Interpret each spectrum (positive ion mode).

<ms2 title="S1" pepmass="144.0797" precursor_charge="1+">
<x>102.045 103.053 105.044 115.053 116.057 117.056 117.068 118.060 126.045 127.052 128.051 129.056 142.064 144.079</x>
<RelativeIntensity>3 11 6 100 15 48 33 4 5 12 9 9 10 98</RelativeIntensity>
<annotation>"" "C8H7+" "" "C9H7+" "" "" "C9H9+" "" "" "C10H7+" "" "" "" "C10H10N+ (precursor)"</annotation>
</ms2>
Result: The ion is C10H10N+. RT 112 s.

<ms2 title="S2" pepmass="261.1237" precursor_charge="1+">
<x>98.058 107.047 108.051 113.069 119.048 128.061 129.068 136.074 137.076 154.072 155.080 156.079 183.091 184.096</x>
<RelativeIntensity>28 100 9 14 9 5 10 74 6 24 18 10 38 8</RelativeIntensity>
<annotation>"C5H8NO+" "C7H7O+" "" "C5H9N2O+" "C8H7O+" "" "" "C8H10NO+" "" "" "C7H11N2O2+" "" "" ""</annotation>
</ms2>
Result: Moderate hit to cyclo(tyrosyl-prolyl), O=C1NC(Cc2ccc(O)cc2)C(=O)N2CCCC12; C14H16N2O3 as [M+H]+. The formula is firmer than the structure. RT 142 s.

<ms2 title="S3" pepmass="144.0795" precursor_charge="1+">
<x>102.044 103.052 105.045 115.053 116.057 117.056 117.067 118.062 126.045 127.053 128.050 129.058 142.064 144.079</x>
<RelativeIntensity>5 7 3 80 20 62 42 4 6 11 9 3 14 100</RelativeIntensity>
<annotation>"" "C8H7+" "" "C9H7+" "" "" "" "" "" "C10H7+" "" "" "" "C10H10N+ (precursor)"</annotation>
</ms2>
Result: The ion is C10H10N+. RT 146 s.

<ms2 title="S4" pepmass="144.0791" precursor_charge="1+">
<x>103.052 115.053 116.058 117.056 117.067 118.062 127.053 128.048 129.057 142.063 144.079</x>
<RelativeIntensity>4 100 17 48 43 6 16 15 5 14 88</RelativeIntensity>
<annotation>"C8H7+" "C9H7+" "" "" "C9H9+" "" "C10H7+" "C9H6N+" "" "" "C10H10N+ (precursor)"</annotation>
</ms2>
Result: The ion is C10H10N+. RT 150 s.

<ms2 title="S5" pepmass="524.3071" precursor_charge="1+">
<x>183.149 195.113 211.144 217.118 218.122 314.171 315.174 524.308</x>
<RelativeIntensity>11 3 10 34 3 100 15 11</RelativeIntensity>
<annotation>"C10H19N2O+" "" "C11H19N2O2+" "" "" "" "" "C25H42N5O7+ (precursor)"</annotation>
</ms2>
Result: C25H42N5O7+; most likely C25H41N5O7 as [M+H]+. No structure assigned. RT 217 s.
Structure candidates for C25H41N5O7 [M+H]+, most likely first: CCC(C)C(NC(=O)C1CCCN1)C(=O)N1CCCC1C(=O)N1CCCC1C(=O)NC(C(=O)O)C(C)O (in silico): 0.16 | CC(C)CC(NC(=O)C1CCCN1)C(=O)N1CCCC1C(=O)N1CCCC1C(=O)NC(C(=O)O)C(C)O (in silico): 0.08 | not listed: 0.76

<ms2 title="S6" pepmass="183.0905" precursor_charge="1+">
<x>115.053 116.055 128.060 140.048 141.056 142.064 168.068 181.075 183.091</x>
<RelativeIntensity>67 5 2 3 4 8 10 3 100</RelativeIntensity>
<annotation>"C9H7+" "" "" "C10H6N+" "" "C10H8N+" "" "" "C12H11N2+ (precursor)"</annotation>
</ms2>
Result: Best structure, with high confidence: Harman, Cc1nccc2c1[nH]c1ccccc12 (C12H10N2, [M+H]+). RT 252 s.
Structure candidates for C12H10N2 [M+H]+, most likely first: Harman, Cc1nccc2c1[nH]c1ccccc12: 0.92 | not listed: 0.08

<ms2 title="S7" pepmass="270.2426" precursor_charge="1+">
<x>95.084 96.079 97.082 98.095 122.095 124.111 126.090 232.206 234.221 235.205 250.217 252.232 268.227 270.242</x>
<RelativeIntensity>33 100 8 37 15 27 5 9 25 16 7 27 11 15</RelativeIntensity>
<annotation>"C7H11+" "C6H10N+" "" "C6H12N+" "C8H12N+" "C8H14N+" "C7H12NO+" "" "C16H28N+" "C16H27O+" "" "C16H30NO+" "" "C16H32NO2+ (precursor)"</annotation>
</ms2>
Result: C16H32NO2+; most likely C16H31NO2 as [M+H]+. No structure assigned. RT 408 s.
Structure candidates for C16H31NO2 [M+H]+, most likely first: CCCCCCCC1CC(O)CC2(CCCCN2)O1 (in silico): 0.10 | not listed: 0.90

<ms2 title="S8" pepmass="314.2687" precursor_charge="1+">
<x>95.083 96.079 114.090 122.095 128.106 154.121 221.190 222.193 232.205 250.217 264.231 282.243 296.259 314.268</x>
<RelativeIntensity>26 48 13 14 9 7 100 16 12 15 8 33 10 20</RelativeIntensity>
<annotation>"C7H11+" "C6H10N+" "C6H12NO+" "C8H12N+" "C7H14NO+" "C9H16NO+" "C15H25O+" "" "C16H26N+" "" "C17H30NO+" "C17H32NO2+" "C18H34NO2+" "C18H36NO3+ (precursor)"</annotation>
</ms2>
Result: C18H36NO3+; most likely C18H35NO3 as [M+H]+. No structure assigned. RT 442 s.

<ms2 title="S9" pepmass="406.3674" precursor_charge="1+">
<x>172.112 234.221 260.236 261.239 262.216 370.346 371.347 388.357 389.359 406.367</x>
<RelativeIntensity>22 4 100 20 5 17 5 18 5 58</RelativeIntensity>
<annotation>"C12H14N+" "C16H28N+" "C18H30N+" "" "C17H28NO+" "C26H44N+" "" "C26H46NO+" "" "C26H48NO2+ (precursor)"</annotation>
</ms2>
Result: C26H48NO2+; most likely C26H47NO2 as [M+H]+. No structure assigned. RT 645 s.

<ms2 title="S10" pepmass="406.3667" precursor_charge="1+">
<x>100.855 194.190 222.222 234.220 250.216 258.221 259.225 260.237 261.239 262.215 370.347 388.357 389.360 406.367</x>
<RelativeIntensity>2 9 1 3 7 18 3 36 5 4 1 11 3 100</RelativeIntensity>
<annotation>"" "C13H24N+" "C15H28N+" "C16H28N+" "C16H28NO+" "" "" "C18H30N+" "" "C17H28NO+" "" "C26H46NO+" "" "C26H48NO2+ (precursor)"</annotation>
</ms2>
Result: Ion formula probably C26H48NO2+. RT 721 s.

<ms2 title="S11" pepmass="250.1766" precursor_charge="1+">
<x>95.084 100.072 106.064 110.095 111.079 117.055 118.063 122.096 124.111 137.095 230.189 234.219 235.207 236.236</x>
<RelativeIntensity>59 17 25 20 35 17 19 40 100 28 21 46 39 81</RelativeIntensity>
<annotation>"C7H11+" "" "C7H8N+" "C7H12N+" "" "" "" "C8H12N+" "C8H14N+" "C9H13O+" "" "" "" ""</annotation>
</ms2>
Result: The ion is C13H25NNaO2+. This ion alone may not settle the call. RT 783 s.

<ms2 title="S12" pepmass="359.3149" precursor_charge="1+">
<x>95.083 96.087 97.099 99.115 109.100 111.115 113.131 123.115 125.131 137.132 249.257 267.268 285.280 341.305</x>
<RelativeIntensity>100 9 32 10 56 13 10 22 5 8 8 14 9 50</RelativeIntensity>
<annotation>"C7H11+" "" "C7H13+" "C7H15+" "C8H13+" "C8H15+" "C8H17+" "C9H15+" "C9H17+" "C10H17+" "C18H33+" "C18H35O+" "" "C21H41O3+"</annotation>
</ms2>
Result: [M+H]+ of MG 18:0, C21H42O4. RT 809 s.

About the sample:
Organism: Xenorhabdus
Acquired on: impact
Preparation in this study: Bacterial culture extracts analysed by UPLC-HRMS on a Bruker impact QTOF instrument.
Dataset: Xenorhabdus Photorhabdus GoetheUni
